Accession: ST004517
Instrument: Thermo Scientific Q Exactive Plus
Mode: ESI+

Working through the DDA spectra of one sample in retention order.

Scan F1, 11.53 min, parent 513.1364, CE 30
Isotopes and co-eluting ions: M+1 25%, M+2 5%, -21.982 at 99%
513.137 100 C24H26NaO11+ (precursor)
89.060 26 C4H9O2+
110.036 16 C6H6O2+•
133.086 15
73.029 13 C3H5O2+
87.044 10 C4H7O2+
193.050 8 C10H9O4+
237.076 7 C12H13O5+
149.023 7 C8H5O3+
177.112 6 C8H17O4+
88.023 6
57.015 5
80.055 5
102.067 4
59.050 4 C3H7O+
281.102 4 C14H17O6+
58.042 3
103.039 3 C4H7O3+
124.081 2
325.128 2 C16H21O7+
117.091 2 C6H13O2+
131.070 2 C6H11O3+
Call: Ion C24H26NaO11+, likely [M+Na]+ of C24H26O11; structure open. Another ion of the same compound would help confirm this. Confidence 0.90.

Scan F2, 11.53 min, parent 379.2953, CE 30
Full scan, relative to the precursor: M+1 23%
379.296 100 C22H39N2O3+ (precursor)
361.285 99 C22H37N2O2+
72.081 50 C4H10N+
344.258 33 C22H34NO2+
67.055 17 C5H7+
81.070 16 C6H9+
147.080 13 C10H11O+
362.289 11
245.190 11 C17H25O+
175.075 10 C11H11O2+
273.185 10
163.075 9 C10H11O2+
151.076 8 C9H11O2+
290.211 7 C18H28NO2+
69.070 6 C5H9+
255.174 6
109.101 5 C8H13+
123.117 5 C9H15+
95.085 5 C7H11+
161.096 5 C11H13O+
175.112 5 C12H15O+
227.179 5
Call: Ion C22H39N2O3+, likely [M+H]+ of C22H38N2O3; structure open. Confidence 0.89.

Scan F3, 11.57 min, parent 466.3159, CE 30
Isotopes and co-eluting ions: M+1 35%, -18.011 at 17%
110.036 100 C6H6O2+•
412.285 87 C26H38NO3+
89.060 81
133.086 55
430.295 44 C26H40NO4+
88.023 33
87.044 32 C4H7O2+
337.253 32 C24H33O+
207.065 26 C11H11O4+
73.029 25 C3H5O2+
193.049 25 C10H9O4+
177.112 23
76.040 20 C2H6NO2+
149.023 18 C8H5O3+
163.039 16 C9H7O3+
413.289 16
80.055 16
448.305 14 C26H42NO5+
158.081 13 C7H12NO3+
121.065 12 C8H9O+
319.243 12 C24H31+
59.050 11 C3H7O+
Call: Composition C26H44NO6+; not identified further. Confidence 0.99.

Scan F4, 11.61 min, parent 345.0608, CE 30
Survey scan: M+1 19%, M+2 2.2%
345.060 100 C17H13O8+ (precursor)
330.037 47 C16H10O8+•
329.029 3 C16H9O8+
331.040 3
302.042 2
256.036 2
273.039 2 C14H9O6+
137.023 1 C7H5O3+
Call: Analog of Herbacetin 7-methyl ether (COc1cc(O)c2c(=O)c(O)c(-c3ccc(O)cc3)oc2c1O); mass difference +27.9949, +CO. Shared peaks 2, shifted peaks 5. So [M+H]+ of C17H12O8. The scaffold is a hypothesis.

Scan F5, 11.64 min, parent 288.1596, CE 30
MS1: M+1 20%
203.070 100 C12H11O3+
288.159 75 C17H22NO3+ (precursor)
137.060 24 C8H9O2+
112.076 6 C6H10NO+
171.044 5 C11H7O2+
152.107 5 C9H14NO+
86.097 4 C5H12N+
175.075 4 C11H11O2+
204.074 4
84.081 4
143.049 4
115.054 3
69.070 3
Call: Composition C17H22NO3+; not identified further. Confidence 1.00.

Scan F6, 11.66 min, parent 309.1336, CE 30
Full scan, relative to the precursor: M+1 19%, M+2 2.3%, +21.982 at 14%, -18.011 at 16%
291.123 100 C16H19O5+
231.102 60 C14H15O3+
309.133 46 C16H21O6+ (precursor)
259.097 44 C15H15O4+
197.081 44 C10H13O4+
263.128 39 C15H19O4+
217.086 36 C13H13O3+
199.075 34 C13H11O2+
277.107 27 C15H17O5+
195.101 22 C11H15O3+
227.070 16 C14H11O3+
247.096 15 C14H15O4+
249.112 15 C14H17O4+
189.091 14 C12H13O2+
203.106 14 C13H15O2+
273.112 14 C16H17O4+
241.087 13 C15H13O3+
171.081 12 C12H11O+
221.081 11 C12H13O4+
211.061 11 C10H11O5+
195.065 11 C10H11O4+
213.091 10 C14H13O2+
Call: Ion C16H21O6+, likely [M+H]+ of C16H20O6; structure open. Confidence 0.96.
Chance of each structure for C16H20O6 [M+H]+: 0.30 COC1=C(OC)C(=O)C(CCC2(C)CCC(=O)O2)=C(C)C1=O; 0.17 COC1=C(OC)C(=O)C(CC=C(C)CCC(=O)O)=C(C)C1=O; 0.09 COCC12C(=O)C(OC)=CC(=O)C1CC=C(C)C2CC(=O)O; 0.04 C=CCC1=C(C(C)(C)CC(=O)O)C(=O)C(OC)=C(OC)C1=O; 0.40 other

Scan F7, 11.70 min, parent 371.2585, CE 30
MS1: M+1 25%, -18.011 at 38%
371.258 100 C24H35O3+ (precursor)
353.247 68 C24H33O2+
101.060 9
159.117 8 C12H15+
335.237 7 C24H31O+
197.132 7 C15H17+
145.101 7 C11H13+
157.102 6 C12H13+
147.065 6
354.250 6
105.070 6 C8H9+
252.187 6
95.085 6 C7H11+
253.195 5 C19H25+
311.202 5
107.085 5 C8H11+
299.200 5 C20H27O2+
259.168 5
211.148 5 C16H19+
89.060 4
129.054 4
225.163 4 C17H21+
Call: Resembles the [M+H-2H2O]+ spectrum of a known compound (CC(CCC(=O)O)C1CCC2(O)C3C(O)CC4CC(O)CCC4(C)C3CCC12C, m/z 373.2737); the precursor differs by -H2. (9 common, 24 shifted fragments) Ion formula C24H35O3+. The formula is firmer than the structure.

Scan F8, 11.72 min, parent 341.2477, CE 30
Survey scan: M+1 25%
341.248 100 C23H33O2+ (precursor)
171.117 10 C13H15+
281.226 10 C21H29+
159.117 9 C12H15+
323.237 9 C23H31O+
213.163 8 C16H21+
185.133 8 C14H17+
107.086 7 C8H11+
199.148 7 C15H19+
119.086 6 C9H11+
145.101 6 C11H13+
81.070 6 C6H9+
93.070 6 C7H9+
161.133 5 C12H17+
95.085 5 C7H11+
105.070 5 C8H9+
253.195 5 C19H25+
133.101 4
147.117 4 C11H15+
121.101 4 C9H13+
173.133 4 C13H17+
305.226 4 C23H29+
Call: Composition C23H33O2+; not identified further. Confidence 1.00.

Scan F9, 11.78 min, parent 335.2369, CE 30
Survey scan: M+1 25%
335.237 100 C24H31O+ (precursor)
209.132 67 C16H17+
317.226 46 C24H29+
227.143 40 C16H19O+
253.159 13 C18H21O+
235.148 11 C18H19+
183.117 8 C14H15+
95.085 7 C7H11+
291.211 6 C22H27+
223.148 6 C17H19+
85.065 5 C5H9O+
199.148 5 C15H19+
157.101 5 C12H13+
318.230 5
119.085 5 C9H11+
263.179 4 C20H23+
261.164 4 C20H21+
210.136 4
279.174 4 C20H23O+
211.148 4 C16H19+
225.163 4 C17H21+
171.117 4 C13H15+
Call: Best ion formula, uncertain: C24H31O+. Confidence 0.85.

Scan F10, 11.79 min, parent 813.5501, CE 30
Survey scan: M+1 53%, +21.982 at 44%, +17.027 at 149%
353.247 100 C24H33O2+
389.268 67 C24H37O4+
371.258 42 C24H35O3+
335.237 41 C24H31O+
89.060 35
271.169 21 C18H23O2+
110.036 20 C6H6O2+•
73.029 19 C3H5O2+
133.086 19
87.044 16 C4H7O2+
317.226 16 C24H29+
354.251 15
235.148 13 C18H19+
253.159 12 C18H21O+
245.154 12 C16H21O2+
390.271 11
193.050 9 C10H9O4+
177.112 8
227.143 8 C16H19O+
209.132 8 C16H17+
336.240 7
297.185 7 C20H25O2+
Call: Composition C48H77O10+; not identified further. Confidence 0.98.

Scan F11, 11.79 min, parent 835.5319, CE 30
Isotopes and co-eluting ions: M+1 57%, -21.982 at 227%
429.261 100 C24H38NaO5+
89.060 37
110.036 21 C6H6O2+•
73.029 19 C3H5O2+
133.086 17
87.044 15 C4H7O2+
430.264 11
447.272 10 C24H40NaO6+
193.049 9 C10H9O4+
835.531 8 C48H76NaO10+ (precursor)
177.112 7
88.023 7
149.023 7 C8H5O3+
470.287 7
73.065 6 C4H9O+
237.076 5 C12H13O5+
102.068 5
80.055 4
117.091 4
281.102 3
124.081 3
58.042 3
Call: Composition C48H76NaO10+; not identified further. Confidence 0.95.

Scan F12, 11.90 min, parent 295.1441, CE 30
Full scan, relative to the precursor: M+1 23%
295.144 100 C18H19N2O2+ (precursor)
280.120 7 C17H16N2O2+•
235.123 6 C16H15N2+
164.071 5 C9H10NO2+
130.065 4 C9H8N+
277.134 3 C18H17N2O+
136.076 3 C8H10NO+
222.115 3 C15H14N2+•
236.130 3 C16H16N2+•
249.139 2 C17H17N2+
221.107 2 C15H13N2+
166.086 1 C9H12NO2+
178.087 1 C10H12NO2+
220.099 1 C15H12N2+•
120.081 1 C8H10N+
234.115 1 C16H14N2+•
106.065 1 C7H8N+
223.122 1
162.092 1 C10H12NO+
281.123 1
132.081 1 C9H10N+
117.058 1
Call: Composition C18H19N2O2+; not identified further. Confidence 0.99.

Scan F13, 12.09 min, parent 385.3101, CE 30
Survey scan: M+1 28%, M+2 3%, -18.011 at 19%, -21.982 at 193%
385.310 100 C26H41O2+ (precursor)
95.085 16 C7H11+
367.299 14 C26H39O+
129.091 13 C7H13O2+
107.085 13 C8H11+
349.289 13 C26H37+
145.101 12 C11H13+
81.070 11 C6H9+
135.117 11 C10H15+
147.117 11 C11H15+
159.117 10 C12H15+
161.132 10 C12H17+
109.101 10 C8H13+
133.101 9
119.086 9 C9H11+
213.164 9 C16H21+
93.070 9 C7H9+
253.195 9 C19H25+
215.180 8 C16H23+
121.101 8 C9H13+
105.070 8 C8H9+
227.179 8 C17H23+
Call: Composition C26H41O2+; not identified further. Likely class: Steroids and steroid derivatives. Confidence 1.00.

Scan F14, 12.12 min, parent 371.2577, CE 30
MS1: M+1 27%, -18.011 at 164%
353.247 100 C24H33O2+
371.258 47 C24H35O3+ (precursor)
157.101 17 C12H13+
81.070 15 C6H9+
105.070 15 C8H9+
335.237 15 C24H31O+
145.101 13 C11H13+
159.117 13 C12H15+
211.148 12 C16H19+
197.132 10 C15H17+
354.251 10
225.164 10 C17H21+
131.085 10 C10H11+
101.060 10 C5H9O2+
107.086 9 C8H11+
143.086 9 C11H11+
119.085 9 C9H11+
95.085 9 C7H11+
147.065 9
171.117 8 C13H15+
252.187 8
133.101 7
Call: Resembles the [M+H-2H2O]+ spectrum of Muricholic acid (CC(CCC(=O)O)C1CCC2C3C(O)C(O)C4CC(O)CCC4(C)C3CCC12C, m/z 373.2737); the precursor differs by -H2. 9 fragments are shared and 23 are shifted. That gives C24H35O3+. Treat the relationship as a lead only.

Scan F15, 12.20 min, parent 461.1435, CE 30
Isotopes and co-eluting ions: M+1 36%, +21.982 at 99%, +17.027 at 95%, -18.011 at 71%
207.065 100 C11H11O4+
237.076 92 C12H13O5+
193.049 33 C10H9O4+
163.039 32 C9H7O3+
149.023 31 C8H5O3+
443.134 28 C23H23O9+
417.118 13 C21H21O9+
407.187 8
429.118 7 C22H21O9+
208.069 6
425.198 5
238.079 5
443.200 3
281.102 3
89.060 3
444.137 2
405.172 2
385.092 2
150.027 2
Call: Ion C23H25O10+, likely [M+H]+ of C23H24O10; structure open. Likely class: Carboxylic acids and derivatives. Confidence 0.99.
Chance of each structure for C23H24O10 [M+H]+: 0.12 COC(=O)c1ccc(C(=O)OCCOCCOC(=O)c2ccc(C(=O)OCCO)cc2)cc1 (in silico); 0.04 COCCOC(=O)c1ccc(C(=O)OCCOC(=O)c2ccc(C(=O)OCCO)cc2)cc1; 0.84 other

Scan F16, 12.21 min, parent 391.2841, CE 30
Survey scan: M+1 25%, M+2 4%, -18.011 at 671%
355.263 100 C24H35O2+
373.274 19 C24H37O3+
213.164 16 C16H21+
149.023 11 C8H5O3+
356.266 10
159.117 9 C12H15+
107.085 8 C8H11+
105.070 8 C8H9+
145.101 8 C11H13+
147.117 8 C11H15+
337.253 7 C24H33O+
95.085 7 C7H11+
161.132 7 C12H17+
133.101 7
119.085 7 C9H11+
81.070 6 C6H9+
391.284 6 C24H39O4+ (precursor)
199.148 5 C15H19+
93.070 5 C7H9+
109.101 5 C8H13+
121.101 4 C9H13+
245.154 4 C16H21O2+
Call: cholic acid, C24H40O5, [M+H-H2O]+, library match (level 2). SMILES CC(CCC(=O)O)C1CCC2C3C(O)CC4CC(O)CCC4(C)C3CC(O)C12C

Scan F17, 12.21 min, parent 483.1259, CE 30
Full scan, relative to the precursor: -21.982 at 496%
59.050 100 C3H7O+
483.126 70 C23H24NaO10+ (precursor)
89.060 59 C4H9O2+
237.076 57 C12H13O5+
206.057 55 C11H10O4+•
87.044 53 C4H7O2+
101.060 52 C5H9O2+
193.049 38 C10H9O4+
110.036 31 C6H6O2+•
73.029 29 C3H5O2+
184.044 29
133.086 24
74.061 24
131.070 23 C6H11O3+
149.023 22 C8H5O3+
117.091 21 C6H13O2+
238.078 17
115.075 16 C6H11O2+
189.112 14 C9H17O4+
194.054 14
88.023 13
223.035 13
Call: Ion C23H24NaO10+, likely [M+Na]+ of C23H24O10; structure open. Likely class: Carboxylic acids and derivatives. Another ion of the same compound would help confirm this. Confidence 0.92.

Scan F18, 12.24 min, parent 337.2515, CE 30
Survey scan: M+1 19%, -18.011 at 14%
337.252 100 C24H33O+ (precursor)
209.132 90 C16H17+
319.242 56 C24H31+
227.143 45 C16H19O+
183.117 9 C14H15+
223.148 7 C17H19+
293.226 7 C22H29+
85.065 6 C5H9O+
199.148 6 C15H19+
211.148 5 C16H19+
171.117 5 C13H15+
225.163 4 C17H21+
157.101 4 C12H13+
320.245 4
237.164 4 C18H21+
159.117 4 C12H15+
210.136 4
81.070 4 C6H9+
143.085 4 C11H11+
169.101 4
95.085 3
185.132 3
Call: Best ion formula, uncertain: C24H33O+. Confidence 0.84.

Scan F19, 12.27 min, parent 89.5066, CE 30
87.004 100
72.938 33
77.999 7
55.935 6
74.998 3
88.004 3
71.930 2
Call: Not annotated.

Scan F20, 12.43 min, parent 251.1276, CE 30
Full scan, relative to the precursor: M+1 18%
209.117 100 C12H17O3+
153.054 11 C8H9O3+
98.984 10
139.039 7 C7H7O3+
210.120 6
59.050 5 C3H7O+
135.044 3
57.071 3
193.050 2
Call: Composition C14H19O4+; not identified further. Confidence 1.00.
Chance of each structure: 0.12 CCCCCc1oc(CCC(=O)O)c(C(=O)O)c1C as [M+H-H2O]+; 0.10 (7-methoxy-2,2-dimethyl-3,4-dihydrochromen-6-yl) acetate, COc1cc2c(cc1OC(C)=O)CCC(C)(C)O2 as [M+H]+; 0.78 other
